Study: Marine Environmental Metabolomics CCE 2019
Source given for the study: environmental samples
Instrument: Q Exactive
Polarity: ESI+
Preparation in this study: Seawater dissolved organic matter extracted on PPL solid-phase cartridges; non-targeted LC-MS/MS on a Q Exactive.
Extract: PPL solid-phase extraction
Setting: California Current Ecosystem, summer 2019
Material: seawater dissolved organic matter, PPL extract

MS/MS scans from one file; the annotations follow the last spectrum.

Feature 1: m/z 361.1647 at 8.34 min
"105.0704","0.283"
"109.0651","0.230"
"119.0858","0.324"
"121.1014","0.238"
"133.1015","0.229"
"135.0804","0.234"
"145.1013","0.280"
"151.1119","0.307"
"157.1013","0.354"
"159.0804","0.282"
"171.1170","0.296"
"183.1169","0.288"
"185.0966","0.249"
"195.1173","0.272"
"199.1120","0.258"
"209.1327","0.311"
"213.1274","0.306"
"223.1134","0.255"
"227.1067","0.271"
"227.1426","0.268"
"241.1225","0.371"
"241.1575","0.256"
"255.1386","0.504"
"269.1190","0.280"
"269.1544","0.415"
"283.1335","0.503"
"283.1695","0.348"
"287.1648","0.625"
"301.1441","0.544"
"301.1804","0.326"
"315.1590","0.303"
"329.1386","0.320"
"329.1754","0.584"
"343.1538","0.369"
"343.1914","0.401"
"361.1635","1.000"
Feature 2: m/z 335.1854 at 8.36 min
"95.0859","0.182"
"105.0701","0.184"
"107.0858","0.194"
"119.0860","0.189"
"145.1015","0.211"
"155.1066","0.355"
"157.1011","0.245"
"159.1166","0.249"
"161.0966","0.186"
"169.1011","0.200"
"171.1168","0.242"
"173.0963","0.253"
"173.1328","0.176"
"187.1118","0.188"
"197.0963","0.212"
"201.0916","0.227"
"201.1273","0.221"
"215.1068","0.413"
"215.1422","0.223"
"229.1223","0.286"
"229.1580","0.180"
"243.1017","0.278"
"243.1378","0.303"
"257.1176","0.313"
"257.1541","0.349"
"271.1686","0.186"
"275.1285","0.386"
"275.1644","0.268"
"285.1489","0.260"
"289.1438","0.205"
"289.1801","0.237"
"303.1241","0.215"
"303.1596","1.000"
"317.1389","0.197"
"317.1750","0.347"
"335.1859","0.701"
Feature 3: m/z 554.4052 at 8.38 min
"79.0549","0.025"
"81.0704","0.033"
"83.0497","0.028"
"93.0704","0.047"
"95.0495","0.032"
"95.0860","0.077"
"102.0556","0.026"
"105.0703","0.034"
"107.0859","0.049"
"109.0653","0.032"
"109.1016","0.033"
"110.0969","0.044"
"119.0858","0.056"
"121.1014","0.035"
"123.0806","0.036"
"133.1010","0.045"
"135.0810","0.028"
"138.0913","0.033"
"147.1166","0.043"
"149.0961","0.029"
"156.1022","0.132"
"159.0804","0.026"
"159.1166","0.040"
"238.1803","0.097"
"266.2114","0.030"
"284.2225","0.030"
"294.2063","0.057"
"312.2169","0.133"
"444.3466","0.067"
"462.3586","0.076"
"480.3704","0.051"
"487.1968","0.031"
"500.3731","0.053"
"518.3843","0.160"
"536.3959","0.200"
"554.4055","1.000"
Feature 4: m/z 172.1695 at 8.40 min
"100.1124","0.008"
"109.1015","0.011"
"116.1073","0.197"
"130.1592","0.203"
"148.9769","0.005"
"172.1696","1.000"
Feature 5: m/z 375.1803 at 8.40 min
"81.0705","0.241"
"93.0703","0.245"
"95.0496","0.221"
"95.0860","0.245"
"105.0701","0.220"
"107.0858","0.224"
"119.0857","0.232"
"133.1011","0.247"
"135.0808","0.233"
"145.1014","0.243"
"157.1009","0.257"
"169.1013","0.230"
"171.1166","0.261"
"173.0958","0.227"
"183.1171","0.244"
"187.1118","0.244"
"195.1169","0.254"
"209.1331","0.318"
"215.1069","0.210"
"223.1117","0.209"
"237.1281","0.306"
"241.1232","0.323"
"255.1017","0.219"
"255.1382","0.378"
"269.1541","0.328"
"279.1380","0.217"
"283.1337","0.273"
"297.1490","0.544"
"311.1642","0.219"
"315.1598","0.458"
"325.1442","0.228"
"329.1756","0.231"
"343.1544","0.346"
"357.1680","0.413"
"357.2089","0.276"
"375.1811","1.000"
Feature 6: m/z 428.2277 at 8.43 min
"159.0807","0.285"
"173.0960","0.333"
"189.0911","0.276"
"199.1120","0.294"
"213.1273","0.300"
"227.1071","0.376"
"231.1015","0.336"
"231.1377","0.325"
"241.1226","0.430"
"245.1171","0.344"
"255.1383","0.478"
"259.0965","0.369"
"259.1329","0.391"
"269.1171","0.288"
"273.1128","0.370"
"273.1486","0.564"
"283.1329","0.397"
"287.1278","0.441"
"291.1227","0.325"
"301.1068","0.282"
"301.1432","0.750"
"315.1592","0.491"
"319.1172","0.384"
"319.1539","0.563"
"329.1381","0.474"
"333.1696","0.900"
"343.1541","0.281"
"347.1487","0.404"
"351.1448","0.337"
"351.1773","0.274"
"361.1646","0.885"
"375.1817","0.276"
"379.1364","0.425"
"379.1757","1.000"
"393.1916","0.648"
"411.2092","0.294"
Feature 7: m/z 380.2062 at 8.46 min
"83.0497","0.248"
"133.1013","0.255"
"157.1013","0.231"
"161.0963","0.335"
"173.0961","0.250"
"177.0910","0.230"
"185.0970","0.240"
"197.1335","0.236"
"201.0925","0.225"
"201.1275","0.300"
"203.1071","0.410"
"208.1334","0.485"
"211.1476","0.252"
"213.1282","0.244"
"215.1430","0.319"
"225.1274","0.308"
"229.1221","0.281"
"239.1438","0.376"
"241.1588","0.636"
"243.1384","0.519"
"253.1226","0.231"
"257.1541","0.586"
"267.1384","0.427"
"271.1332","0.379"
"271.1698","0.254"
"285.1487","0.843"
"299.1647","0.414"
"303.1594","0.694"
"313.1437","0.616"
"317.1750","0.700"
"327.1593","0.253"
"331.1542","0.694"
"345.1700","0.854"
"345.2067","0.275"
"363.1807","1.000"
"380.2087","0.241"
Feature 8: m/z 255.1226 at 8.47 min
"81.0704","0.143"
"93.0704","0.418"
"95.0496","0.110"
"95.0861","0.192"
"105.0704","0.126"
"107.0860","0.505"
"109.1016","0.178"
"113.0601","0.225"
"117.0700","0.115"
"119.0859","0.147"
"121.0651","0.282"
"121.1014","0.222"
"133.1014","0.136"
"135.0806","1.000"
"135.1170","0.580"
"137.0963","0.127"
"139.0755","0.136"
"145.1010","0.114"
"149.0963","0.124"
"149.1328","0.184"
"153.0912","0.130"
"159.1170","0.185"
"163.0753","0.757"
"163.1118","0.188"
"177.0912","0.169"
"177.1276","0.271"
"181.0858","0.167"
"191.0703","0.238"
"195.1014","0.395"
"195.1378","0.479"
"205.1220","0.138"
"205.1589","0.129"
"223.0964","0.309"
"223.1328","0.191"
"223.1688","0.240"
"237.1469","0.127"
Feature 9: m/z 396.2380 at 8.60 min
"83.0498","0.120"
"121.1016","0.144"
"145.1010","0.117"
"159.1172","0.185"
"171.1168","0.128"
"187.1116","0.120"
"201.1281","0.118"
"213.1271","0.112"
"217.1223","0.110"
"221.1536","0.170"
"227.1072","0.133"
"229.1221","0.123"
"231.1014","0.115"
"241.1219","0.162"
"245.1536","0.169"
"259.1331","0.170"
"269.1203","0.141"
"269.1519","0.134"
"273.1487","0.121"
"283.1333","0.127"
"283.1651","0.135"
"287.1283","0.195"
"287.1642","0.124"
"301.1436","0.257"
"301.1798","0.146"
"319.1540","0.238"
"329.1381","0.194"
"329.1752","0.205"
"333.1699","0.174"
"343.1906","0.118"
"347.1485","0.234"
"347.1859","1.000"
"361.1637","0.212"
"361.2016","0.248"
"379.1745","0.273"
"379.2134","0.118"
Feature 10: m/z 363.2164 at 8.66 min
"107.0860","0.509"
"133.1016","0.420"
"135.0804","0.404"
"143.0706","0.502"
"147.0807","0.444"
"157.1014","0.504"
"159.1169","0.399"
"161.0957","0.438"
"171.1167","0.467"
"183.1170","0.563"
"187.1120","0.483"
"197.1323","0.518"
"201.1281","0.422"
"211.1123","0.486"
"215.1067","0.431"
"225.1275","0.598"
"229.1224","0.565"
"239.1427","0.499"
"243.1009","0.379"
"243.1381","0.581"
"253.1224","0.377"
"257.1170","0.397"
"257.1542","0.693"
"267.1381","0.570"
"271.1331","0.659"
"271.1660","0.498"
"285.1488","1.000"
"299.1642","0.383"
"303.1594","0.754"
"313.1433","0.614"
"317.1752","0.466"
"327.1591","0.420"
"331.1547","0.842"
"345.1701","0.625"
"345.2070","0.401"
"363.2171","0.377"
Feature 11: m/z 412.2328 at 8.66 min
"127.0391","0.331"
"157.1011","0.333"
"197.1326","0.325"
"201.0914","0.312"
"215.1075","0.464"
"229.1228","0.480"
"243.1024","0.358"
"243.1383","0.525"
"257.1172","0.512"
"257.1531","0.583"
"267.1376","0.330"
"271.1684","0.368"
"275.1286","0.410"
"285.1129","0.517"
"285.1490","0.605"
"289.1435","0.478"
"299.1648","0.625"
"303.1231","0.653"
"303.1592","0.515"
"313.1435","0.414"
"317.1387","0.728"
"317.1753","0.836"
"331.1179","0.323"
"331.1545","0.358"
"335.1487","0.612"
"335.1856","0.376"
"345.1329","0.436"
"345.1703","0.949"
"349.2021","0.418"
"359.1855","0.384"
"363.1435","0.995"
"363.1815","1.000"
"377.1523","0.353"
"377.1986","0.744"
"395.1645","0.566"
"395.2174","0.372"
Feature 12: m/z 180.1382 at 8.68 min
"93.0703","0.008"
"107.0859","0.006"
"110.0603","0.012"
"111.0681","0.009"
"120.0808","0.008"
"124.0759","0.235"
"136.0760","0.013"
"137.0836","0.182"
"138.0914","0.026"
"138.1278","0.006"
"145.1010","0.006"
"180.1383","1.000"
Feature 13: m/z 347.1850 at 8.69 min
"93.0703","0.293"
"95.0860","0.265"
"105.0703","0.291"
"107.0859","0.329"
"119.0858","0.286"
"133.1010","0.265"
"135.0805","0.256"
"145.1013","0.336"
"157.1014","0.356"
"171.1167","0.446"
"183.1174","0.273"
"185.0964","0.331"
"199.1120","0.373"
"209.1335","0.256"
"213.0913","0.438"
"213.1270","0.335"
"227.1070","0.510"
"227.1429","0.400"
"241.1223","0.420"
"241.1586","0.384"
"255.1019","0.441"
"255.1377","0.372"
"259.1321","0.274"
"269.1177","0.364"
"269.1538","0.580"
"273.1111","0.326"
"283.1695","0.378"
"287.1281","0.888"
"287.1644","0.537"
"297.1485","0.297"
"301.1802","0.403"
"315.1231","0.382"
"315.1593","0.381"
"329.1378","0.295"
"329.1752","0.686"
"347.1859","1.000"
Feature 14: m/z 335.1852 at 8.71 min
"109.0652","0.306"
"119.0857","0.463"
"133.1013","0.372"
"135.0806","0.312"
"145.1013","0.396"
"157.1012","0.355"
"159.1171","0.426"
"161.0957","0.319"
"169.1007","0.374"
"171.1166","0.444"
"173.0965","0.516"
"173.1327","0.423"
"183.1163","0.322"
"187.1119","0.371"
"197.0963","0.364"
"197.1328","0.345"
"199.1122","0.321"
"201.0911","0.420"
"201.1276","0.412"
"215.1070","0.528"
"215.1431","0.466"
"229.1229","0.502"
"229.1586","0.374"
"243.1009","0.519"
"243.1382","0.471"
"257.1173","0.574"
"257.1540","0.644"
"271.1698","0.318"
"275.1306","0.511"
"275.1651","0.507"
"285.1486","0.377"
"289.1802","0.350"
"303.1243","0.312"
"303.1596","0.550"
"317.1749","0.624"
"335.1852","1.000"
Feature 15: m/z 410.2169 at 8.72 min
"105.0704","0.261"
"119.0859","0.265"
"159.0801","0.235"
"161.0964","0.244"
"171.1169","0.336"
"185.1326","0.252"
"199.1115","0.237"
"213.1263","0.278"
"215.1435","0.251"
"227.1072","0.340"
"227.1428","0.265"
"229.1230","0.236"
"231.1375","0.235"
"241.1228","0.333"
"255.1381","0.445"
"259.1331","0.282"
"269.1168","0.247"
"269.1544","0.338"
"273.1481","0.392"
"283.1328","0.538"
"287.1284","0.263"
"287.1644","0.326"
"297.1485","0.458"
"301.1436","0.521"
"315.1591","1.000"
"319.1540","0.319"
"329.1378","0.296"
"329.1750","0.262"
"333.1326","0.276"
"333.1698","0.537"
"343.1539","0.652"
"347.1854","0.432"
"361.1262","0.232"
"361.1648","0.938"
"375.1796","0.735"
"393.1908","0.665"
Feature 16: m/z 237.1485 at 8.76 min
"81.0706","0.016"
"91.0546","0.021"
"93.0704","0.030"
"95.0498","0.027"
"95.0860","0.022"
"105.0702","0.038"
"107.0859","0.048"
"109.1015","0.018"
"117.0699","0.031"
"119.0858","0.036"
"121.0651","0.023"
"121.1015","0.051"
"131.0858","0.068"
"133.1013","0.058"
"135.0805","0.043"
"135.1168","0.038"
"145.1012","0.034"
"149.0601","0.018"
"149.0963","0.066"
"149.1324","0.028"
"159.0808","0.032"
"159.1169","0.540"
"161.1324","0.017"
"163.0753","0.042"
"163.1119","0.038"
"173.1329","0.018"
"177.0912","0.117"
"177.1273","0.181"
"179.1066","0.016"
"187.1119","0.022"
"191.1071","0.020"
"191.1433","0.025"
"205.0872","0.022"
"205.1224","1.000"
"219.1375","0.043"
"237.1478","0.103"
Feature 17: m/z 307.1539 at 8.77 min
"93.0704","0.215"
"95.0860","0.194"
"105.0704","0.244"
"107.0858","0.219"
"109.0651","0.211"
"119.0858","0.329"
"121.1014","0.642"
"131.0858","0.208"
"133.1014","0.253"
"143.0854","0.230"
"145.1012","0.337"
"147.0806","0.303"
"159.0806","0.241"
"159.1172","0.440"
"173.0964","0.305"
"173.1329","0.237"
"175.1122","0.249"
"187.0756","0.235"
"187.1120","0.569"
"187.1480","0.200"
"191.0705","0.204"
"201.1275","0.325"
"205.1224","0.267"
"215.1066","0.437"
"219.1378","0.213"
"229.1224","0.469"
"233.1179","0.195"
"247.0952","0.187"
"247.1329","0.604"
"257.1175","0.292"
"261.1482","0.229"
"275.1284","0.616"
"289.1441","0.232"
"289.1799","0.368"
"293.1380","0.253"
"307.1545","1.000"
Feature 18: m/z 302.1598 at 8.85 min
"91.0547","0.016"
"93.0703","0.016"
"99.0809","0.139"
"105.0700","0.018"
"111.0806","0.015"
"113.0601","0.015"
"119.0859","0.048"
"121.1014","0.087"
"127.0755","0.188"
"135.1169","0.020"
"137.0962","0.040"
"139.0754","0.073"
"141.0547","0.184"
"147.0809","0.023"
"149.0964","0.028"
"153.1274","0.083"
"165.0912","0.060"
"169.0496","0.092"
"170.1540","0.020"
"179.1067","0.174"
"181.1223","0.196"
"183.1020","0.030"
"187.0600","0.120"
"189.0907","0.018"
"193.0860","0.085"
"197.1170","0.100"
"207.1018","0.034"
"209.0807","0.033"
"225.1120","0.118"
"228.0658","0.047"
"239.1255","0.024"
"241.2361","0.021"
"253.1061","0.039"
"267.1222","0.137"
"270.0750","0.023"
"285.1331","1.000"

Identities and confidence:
1 (361.1647): Composition C20H25O6+; not identified further.
Peak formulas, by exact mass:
  m/z 361.1635 C20H25O6+ (precursor)
  m/z 343.1538 C20H23O5+ loss of H2O
  m/z 329.1386 C19H21O5+ loss of CH4O
  m/z 315.1590 C19H23O4+ loss of CH2O2
  m/z 301.1441 C18H21O4+ loss of C2H4O2
  m/z 287.1648 C18H23O3+ loss of C2H2O3
  m/z 283.1695 C19H23O2+ loss of CH2O4
  m/z 283.1335 C18H19O3+ loss of C2H6O3
  m/z 269.1544 C18H21O2+ loss of C2H4O4
  m/z 269.1190 C17H17O3+ loss of C3H8O3
  m/z 255.1386 C17H19O2+
  m/z 241.1225 C16H17O2+
  m/z 227.1067 C15H15O2+
  m/z 213.1274 C15H17O+
  m/z 209.1327 C16H17+
  m/z 199.1120 C14H15O+
  m/z 195.1173 C15H15+
  m/z 185.0966 C13H13O+
  m/z 183.1169 C14H15+
  m/z 171.1170 C13H15+
  m/z 159.0804 C11H11O+
  m/z 151.1119 C10H15O+
  m/z 135.0804 C9H11O+
  m/z 133.1015 C10H13+
  m/z 121.1014 C9H13+
  m/z 119.0858 C9H11+
  m/z 109.0651 C7H9O+
  m/z 105.0704 C8H9+
2 (335.1854): Composition C19H27O5+; not identified further. (p = 1.00).
Peak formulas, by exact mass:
  m/z 335.1859 C19H27O5+ (precursor)
  m/z 317.1750 C19H25O4+ loss of H2O
  m/z 303.1596 C18H23O4+ loss of CH4O
  m/z 289.1801 C18H25O3+ loss of CH2O2
  m/z 289.1438 C17H21O4+ loss of C2H6O
  m/z 285.1489 C18H21O3+ loss of CH6O2
  m/z 275.1644 C17H23O3+ loss of C2H4O2
  m/z 275.1285 C16H19O4+ loss of C3H8O
  m/z 257.1541 C17H21O2+ loss of C2H6O3
  m/z 257.1176 C16H17O3+ loss of C3H10O2
  m/z 243.1378 C16H19O2+ loss of C3H8O3
  m/z 229.1223 C15H17O2+
  m/z 215.1068 C14H15O2+
  m/z 201.1273 C14H17O+
  m/z 201.0916 C13H13O2+
  m/z 187.1118 C13H15O+
  m/z 173.1328 C13H17+
  m/z 171.1168 C13H15+
  m/z 169.1011 C13H13+
  m/z 161.0966 C11H13O+
  m/z 159.1166 C12H15+
  m/z 155.1066 C9H15O2+
  m/z 119.0860 C9H11+
  m/z 107.0858 C8H11+
  m/z 105.0701 C8H9+
  m/z 95.0859 C7H11+
3 (554.4052): Likely formula C31H55NO7 ([M+H]+, ion C31H56NO7+). (p = 0.86).
Peak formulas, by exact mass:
  m/z 554.4055 C31H56NO7+ (precursor)
  m/z 536.3959 C31H54NO6+ loss of H2O
  m/z 518.3843 C31H52NO5+ loss of 2 H2O
  m/z 500.3731 C31H50NO4+ loss of 3 H2O
  m/z 480.3704 C28H50NO5+ loss of C3H6O2
  m/z 462.3586 C28H48NO4+ loss of C3H8O3
  m/z 312.2169 C17H30NO4+
  m/z 294.2063 C17H28NO3+
  m/z 284.2225 C16H30NO3+
  m/z 266.2114 C16H28NO2+
  m/z 238.1803 C14H24NO2+
  m/z 159.1166 C12H15+
  m/z 159.0804 C11H11O+
  m/z 156.1022 C8H14NO2+
  m/z 149.0961 C10H13O+
  m/z 147.1166 C11H15+
  m/z 138.0913 C8H12NO+
  m/z 135.0810 C9H11O+
  m/z 133.1010 C10H13+
  m/z 123.0806 C8H11O+
  m/z 121.1014 C9H13+
  m/z 119.0858 C9H11+
  m/z 110.0969 C7H12N+
  m/z 109.1016 C8H13+
  m/z 109.0653 C7H9O+
  m/z 107.0859 C8H11+
  m/z 105.0703 C8H9+
  m/z 102.0556 C4H8NO2+
  m/z 95.0860 C7H11+
  m/z 95.0495 C6H7O+
  m/z 93.0704 C7H9+
  m/z 83.0497 C5H7O+
  m/z 81.0704 C6H9+
  m/z 79.0549 C6H7+
4 (172.1695): Likely formula C10H21NO ([M+H]+, ion C10H22NO+). Likely class: Carboxylic acids and derivatives. (p = 0.98).
Peak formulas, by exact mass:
  m/z 172.1696 C10H22NO+ (precursor)
  m/z 130.1592 C8H20N+ loss of C2H2O
  m/z 116.1073 C6H14NO+ loss of C4H8
  m/z 109.1015 C8H13+ loss of C2H9NO
Chance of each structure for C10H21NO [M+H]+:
  N,N-Dibutylacetamide, CCCCN(CCCC)C(C)=O 17%
  something else 83%
5 (375.1803): Composition C21H27O6+; not identified further. Possibly an in-source product of 6.
Peak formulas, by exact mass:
  m/z 375.1811 C21H27O6+ (precursor)
  m/z 343.1544 C20H23O5+ loss of CH4O
  m/z 329.1756 C20H25O4+ loss of CH2O2
  m/z 325.1442 C20H21O4+ loss of CH6O2
  m/z 315.1598 C19H23O4+ loss of C2H4O2
  m/z 311.1642 C20H23O3+ loss of CH2O2 + H2O
  m/z 297.1490 C19H21O3+ loss of C2H6O3
  m/z 283.1337 C18H19O3+ loss of C3H8O3
  m/z 279.1380 C19H19O2+ loss of C2H8O4
  m/z 269.1541 C18H21O2+
  m/z 255.1382 C17H19O2+
  m/z 255.1017 C16H15O3+
  m/z 241.1232 C16H17O2+
  m/z 237.1281 C17H17O+
  m/z 223.1117 C16H15O+
  m/z 215.1069 C14H15O2+
  m/z 209.1331 C16H17+
  m/z 195.1169 C15H15+
  m/z 187.1118 C13H15O+
  m/z 183.1171 C14H15+
  m/z 171.1166 C13H15+
  m/z 169.1013 C13H13+
  m/z 135.0808 C9H11O+
  m/z 133.1011 C10H13+
  m/z 119.0857 C9H11+
  m/z 107.0858 C8H11+
  m/z 105.0701 C8H9+
  m/z 95.0860 C7H11+
  m/z 95.0496 C6H7O+
  m/z 93.0703 C7H9+
  m/z 81.0705 C6H9+
6 (428.2277): Likely formula C21H30O8 ([M+NH4]+, ion C21H34NO8+).
Peak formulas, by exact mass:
  m/z 393.1916 C21H29O7+ loss of H2O + NH3
  m/z 379.1757 C20H27O7+ loss of CH7NO
  m/z 375.1817 C21H27O6+ loss of 2 H2O + NH3
  m/z 361.1646 C20H25O6+ loss of CH9NO2
  m/z 351.1448 C18H23O7+ loss of C3H11NO
  m/z 347.1487 C19H23O6+ loss of C2H11NO2
  m/z 343.1541 C20H23O5+ loss of CH11NO3
  m/z 333.1696 C19H25O5+ loss of C2H9NO3
  m/z 329.1381 C19H21O5+ loss of C2H13NO3
  m/z 319.1539 C18H23O5+
  m/z 315.1592 C19H23O4+
  m/z 301.1432 C18H21O4+
  m/z 283.1329 C18H19O3+
  m/z 231.1377 C15H19O2+
  m/z 231.1015 C14H15O3+
  m/z 227.1071 C15H15O2+
  m/z 213.1273 C15H17O+
  m/z 199.1120 C14H15O+
  m/z 189.0911 C12H13O2+
  m/z 159.0807 C11H11O+
7 (380.2062): Composition C20H30NO6+; not identified further.
Peak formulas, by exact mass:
  m/z 380.2087 C20H30NO6+ (precursor)
  m/z 363.1807 C20H27O6+ loss of NH3
  m/z 345.1700 C20H25O5+ loss of H2O + NH3
  m/z 331.1542 C19H23O5+ loss of CH7NO
  m/z 327.1593 C20H23O4+ loss of 2 H2O + NH3
  m/z 317.1750 C19H25O4+ loss of CH5NO2
  m/z 313.1437 C19H21O4+ loss of CH9NO2
  m/z 303.1594 C18H23O4+ loss of C2H7NO2
  m/z 299.1647 C19H23O3+ loss of CH7NO3
  m/z 285.1487 C18H21O3+ loss of C2H9NO3
  m/z 271.1698 C18H23O2+
  m/z 271.1332 C17H19O3+
  m/z 267.1384 C18H19O2+
  m/z 257.1541 C17H21O2+
  m/z 253.1226 C17H17O2+
  m/z 243.1384 C16H19O2+
  m/z 241.1588 C17H21O+
  m/z 239.1438 C17H19O+
  m/z 229.1221 C15H17O2+
  m/z 215.1430 C15H19O+
  m/z 213.1282 C15H17O+
  m/z 208.1334 C12H18NO2+
  m/z 203.1071 C13H15O2+
  m/z 201.1275 C14H17O+
  m/z 201.0925 C13H13O2+
  m/z 197.1335 C15H17+
  m/z 185.0970 C13H13O+
  m/z 177.0910 C11H13O2+
  m/z 161.0963 C11H13O+
  m/z 133.1013 C10H13+
  m/z 83.0497 C5H7O+
8 (255.1226): Likely formula C13H18O5 ([M+H]+, ion C13H19O5+).
Peak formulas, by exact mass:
  m/z 223.0964 C12H15O4+ loss of CH4O
  m/z 195.1014 C11H15O3+ loss of C2H4O2
  m/z 191.0703 C11H11O3+ loss of C2H8O2
  m/z 181.0858 C10H13O3+ loss of C3H6O2
  m/z 177.1276 C12H17O+ loss of CH2O4
  m/z 177.0912 C11H13O2+ loss of C2H6O3
  m/z 163.1118 C11H15O+ loss of C2H4O4
  m/z 163.0753 C10H11O2+ loss of C3H8O3
  m/z 159.1170 C12H15+ loss of CH4O5
  m/z 153.0912 C9H13O2+
  m/z 149.1328 C11H17+
  m/z 149.0963 C10H13O+
  m/z 139.0755 C8H11O2+
  m/z 137.0963 C9H13O+
  m/z 135.1170 C10H15+
  m/z 135.0806 C9H11O+
  m/z 133.1014 C10H13+
  m/z 121.1014 C9H13+
  m/z 121.0651 C8H9O+
  m/z 119.0859 C9H11+
  m/z 117.0700 C9H9+
  m/z 113.0601 C6H9O2+
  m/z 109.1016 C8H13+
  m/z 107.0860 C8H11+
  m/z 105.0704 C8H9+
  m/z 95.0861 C7H11+
  m/z 95.0496 C6H7O+
  m/z 93.0704 C7H9+
  m/z 81.0704 C6H9+
9 (396.2380): Likely formula C21H30O6 ([M+NH4]+, ion C21H34NO6+). (p = 0.98).
Peak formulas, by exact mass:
  m/z 379.2134 C21H31O6+ loss of NH3
  m/z 361.2016 C21H29O5+ loss of H2O + NH3
  m/z 347.1859 C20H27O5+ loss of CH7NO
  m/z 343.1906 C21H27O4+ loss of 2 H2O + NH3
  m/z 333.1699 C19H25O5+ loss of C2H9NO
  m/z 329.1752 C20H25O4+ loss of CH9NO2
  m/z 319.1540 C18H23O5+ loss of C3H11NO
  m/z 301.1798 C19H25O3+ loss of C2H9NO3
  m/z 301.1436 C18H21O4+ loss of C3H13NO2
  m/z 287.1642 C18H23O3+
  m/z 283.1333 C18H19O3+
  m/z 245.1536 C16H21O2+
  m/z 221.1536 C14H21O2+
  m/z 217.1223 C14H17O2+
  m/z 213.1271 C15H17O+
  m/z 201.1281 C14H17O+
  m/z 187.1116 C13H15O+
  m/z 171.1168 C13H15+
  m/z 159.1172 C12H15+
  m/z 121.1016 C9H13+
  m/z 83.0498 C5H7O+
10 (363.2164): Composition C21H31O5+; not identified further. (p = 1.00).
Peak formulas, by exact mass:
  m/z 363.2171 C21H31O5+ (precursor)
  m/z 345.2070 C21H29O4+ loss of H2O
  m/z 317.1752 C19H25O4+ loss of C2H6O
  m/z 303.1594 C18H23O4+ loss of C3H8O
  m/z 299.1642 C19H23O3+ loss of C2H8O2
  m/z 285.1488 C18H21O3+ loss of C3H10O2
  m/z 267.1381 C18H19O2+ loss of C3H12O3
  m/z 257.1542 C17H21O2+
  m/z 243.1381 C16H19O2+
  m/z 229.1224 C15H17O2+
  m/z 215.1067 C14H15O2+
  m/z 201.1281 C14H17O+
  m/z 197.1323 C15H17+
  m/z 187.1120 C13H15O+
  m/z 183.1170 C14H15+
  m/z 171.1167 C13H15+
  m/z 161.0957 C11H13O+
  m/z 159.1169 C12H15+
  m/z 147.0807 C10H11O+
  m/z 143.0706 C7H11O3+
  m/z 135.0804 C9H11O+
  m/z 133.1016 C10H13+
  m/z 107.0860 C8H11+
11 (412.2328): Likely formula C21H30O7 ([M+NH4]+, ion C21H34NO7+). (p = 0.95).
Peak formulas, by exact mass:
  m/z 363.1815 C20H27O6+ loss of CH7NO
  m/z 359.1855 C21H27O5+ loss of 2 H2O + NH3
  m/z 349.2021 C20H29O5+ loss of CH5NO2
  m/z 345.1703 C20H25O5+ loss of CH9NO2
  m/z 335.1856 C19H27O5+ loss of C2H7NO2
  m/z 335.1487 C18H23O6+ loss of C3H11NO
  m/z 331.1545 C19H23O5+ loss of C2H11NO2
  m/z 317.1753 C19H25O4+ loss of C2H9NO3
  m/z 317.1387 C18H21O5+ loss of C3H13NO2
  m/z 313.1435 C19H21O4+ loss of C2H13NO3
  m/z 303.1592 C18H23O4+
  m/z 299.1648 C19H23O3+
  m/z 285.1490 C18H21O3+
  m/z 267.1376 C18H19O2+
  m/z 215.1075 C14H15O2+
  m/z 201.0914 C13H13O2+
  m/z 197.1326 C15H17+
  m/z 127.0391 C6H7O3+
12 (180.1382): Composition C11H18NO+; not identified further.
Peak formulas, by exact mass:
  m/z 180.1383 C11H18NO+ (precursor)
  m/z 138.0914 C8H12NO+ loss of C3H6
  m/z 137.0836 C8H11NO+•
  m/z 136.0760 C8H10NO+ loss of C3H8
  m/z 124.0759 C7H10NO+ loss of C4H8
  m/z 110.0603 C6H8NO+ loss of C5H10
13 (347.1850): Composition C20H27O5+; not identified further.
Peak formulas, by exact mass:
  m/z 347.1859 C20H27O5+ (precursor)
  m/z 329.1752 C20H25O4+ loss of H2O
  m/z 315.1593 C19H23O4+ loss of CH4O
  m/z 301.1802 C19H25O3+ loss of CH2O2
  m/z 297.1485 C19H21O3+ loss of CH6O2
  m/z 287.1644 C18H23O3+ loss of C2H4O2
  m/z 287.1281 C17H19O4+ loss of C3H8O
  m/z 283.1695 C19H23O2+ loss of CH2O2 + H2O
  m/z 269.1538 C18H21O2+ loss of C2H6O3
  m/z 269.1177 C17H17O3+ loss of C3H10O2
  m/z 255.1377 C17H19O2+ loss of C3H8O3
  m/z 241.1586 C17H21O+
  m/z 241.1223 C16H17O2+
  m/z 227.1429 C16H19O+
  m/z 227.1070 C15H15O2+
  m/z 213.1270 C15H17O+
  m/z 213.0913 C14H13O2+
  m/z 209.1335 C16H17+
  m/z 199.1120 C14H15O+
  m/z 185.0964 C13H13O+
  m/z 183.1174 C14H15+
  m/z 171.1167 C13H15+
  m/z 135.0805 C9H11O+
  m/z 133.1010 C10H13+
  m/z 119.0858 C9H11+
  m/z 107.0859 C8H11+
  m/z 105.0703 C8H9+
  m/z 95.0860 C7H11+
  m/z 93.0703 C7H9+
14 (335.1852): Composition C19H27O5+; not identified further. (p = 1.00).
Peak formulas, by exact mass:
  m/z 335.1852 C19H27O5+ (precursor)
  m/z 317.1749 C19H25O4+ loss of H2O
  m/z 303.1596 C18H23O4+ loss of CH4O
  m/z 289.1802 C18H25O3+ loss of CH2O2
  m/z 285.1486 C18H21O3+ loss of CH6O2
  m/z 275.1651 C17H23O3+ loss of C2H4O2
  m/z 271.1698 C18H23O2+ loss of CH2O2 + H2O
  m/z 257.1540 C17H21O2+ loss of C2H6O3
  m/z 257.1173 C16H17O3+ loss of C3H10O2
  m/z 243.1382 C16H19O2+ loss of C3H8O3
  m/z 229.1586 C16H21O+
  m/z 229.1229 C15H17O2+
  m/z 215.1431 C15H19O+
  m/z 215.1070 C14H15O2+
  m/z 201.1276 C14H17O+
  m/z 201.0911 C13H13O2+
  m/z 199.1122 C14H15O+
  m/z 197.1328 C15H17+
  m/z 187.1119 C13H15O+
  m/z 173.1327 C13H17+
  m/z 171.1166 C13H15+
  m/z 169.1007 C13H13+
  m/z 161.0957 C11H13O+
  m/z 159.1171 C12H15+
  m/z 135.0806 C9H11O+
  m/z 133.1013 C10H13+
  m/z 119.0857 C9H11+
  m/z 109.0652 C7H9O+
15 (410.2169): Likely formula C21H28O7 ([M+NH4]+, ion C21H32NO7+). (p = 0.97).
Peak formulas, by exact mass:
  m/z 393.1908 C21H29O7+ loss of NH3
  m/z 361.1648 C20H25O6+ loss of CH7NO
  m/z 347.1854 C20H27O5+ loss of CH5NO2
  m/z 343.1539 C20H23O5+ loss of CH9NO2
  m/z 333.1698 C19H25O5+ loss of C2H7NO2
  m/z 329.1750 C20H25O4+ loss of CH7NO3
  m/z 319.1540 C18H23O5+ loss of C3H9NO2
  m/z 315.1591 C19H23O4+ loss of C2H9NO3
  m/z 301.1436 C18H21O4+
  m/z 297.1485 C19H21O3+
  m/z 287.1644 C18H23O3+
  m/z 283.1328 C18H19O3+
  m/z 269.1544 C18H21O2+
  m/z 259.1331 C16H19O3+
  m/z 229.1230 C15H17O2+
  m/z 227.1428 C16H19O+
  m/z 215.1435 C15H19O+
  m/z 199.1115 C14H15O+
  m/z 185.1326 C14H17+
  m/z 171.1169 C13H15+
  m/z 161.0964 C11H13O+
  m/z 159.0801 C11H11O+
  m/z 119.0859 C9H11+
  m/z 105.0704 C8H9+
16 (237.1485): Likely formula C14H20O3 ([M+H]+, ion C14H21O3+). (p = 0.90).
Peak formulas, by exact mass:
  m/z 237.1478 C14H21O3+ (precursor)
  m/z 205.1224 C13H17O2+ loss of CH4O
  m/z 177.1273 C12H17O+ loss of C2H4O2
  m/z 177.0912 C11H13O2+ loss of C3H8O
  m/z 163.0753 C10H11O2+ loss of C4H10O
  m/z 159.1169 C12H15+ loss of C2H6O3
  m/z 149.0963 C10H13O+ loss of C4H8O2
  m/z 135.0805 C9H11O+
  m/z 133.1013 C10H13+
  m/z 131.0858 C10H11+
  m/z 121.1015 C9H13+
  m/z 107.0859 C8H11+
17 (307.1539): Composition C17H23O5+; not identified further. (p = 1.00).
Peak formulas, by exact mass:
  m/z 307.1545 C17H23O5+ (precursor)
  m/z 293.1380 C16H21O5+ loss of CH2
  m/z 289.1441 C17H21O4+ loss of H2O
  m/z 275.1284 C16H19O4+ loss of CH4O
  m/z 261.1482 C16H21O3+ loss of CH2O2
  m/z 257.1175 C16H17O3+ loss of CH6O2
  m/z 247.1329 C15H19O3+ loss of C2H4O2
  m/z 233.1179 C14H17O3+ loss of C3H6O2
  m/z 229.1224 C15H17O2+ loss of C2H6O3
  m/z 219.1378 C14H19O2+ loss of C3H4O3
  m/z 215.1066 C14H15O2+ loss of C3H8O3
  m/z 205.1224 C13H17O2+
  m/z 201.1275 C14H17O+
  m/z 191.0705 C11H11O3+
  m/z 187.1480 C14H19+
  m/z 187.1120 C13H15O+
  m/z 187.0756 C12H11O2+
  m/z 175.1122 C12H15O+
  m/z 173.1329 C13H17+
  m/z 159.1172 C12H15+
  m/z 159.0806 C11H11O+
  m/z 147.0806 C10H11O+
  m/z 143.0854 C11H11+
  m/z 133.1014 C10H13+
  m/z 131.0858 C10H11+
  m/z 121.1014 C9H13+
  m/z 119.0858 C9H11+
  m/z 109.0651 C7H9O+
  m/z 107.0858 C8H11+
  m/z 105.0704 C8H9+
  m/z 95.0860 C7H11+
  m/z 93.0704 C7H9+
18 (302.1598): Likely formula C14H20O6 ([M+NH4]+, ion C14H24NO6+).
Peak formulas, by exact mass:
  m/z 285.1331 C14H21O6+ loss of NH3
  m/z 225.1120 C12H17O4+ loss of C2H7NO2
  m/z 197.1170 C11H17O3+
  m/z 193.0860 C11H13O3+
  m/z 187.0600 C8H11O5+
  m/z 181.1223 C11H17O2+
  m/z 179.1067 C11H15O2+
  m/z 169.0496 C8H9O4+
  m/z 165.0912 C10H13O2+
  m/z 153.1274 C10H17O+
  m/z 141.0547 C7H9O3+
  m/z 139.0754 C8H11O2+
  m/z 127.0755 C7H11O2+
  m/z 121.1014 C9H13+
  m/z 119.0859 C9H11+
  m/z 99.0809 C6H11O+
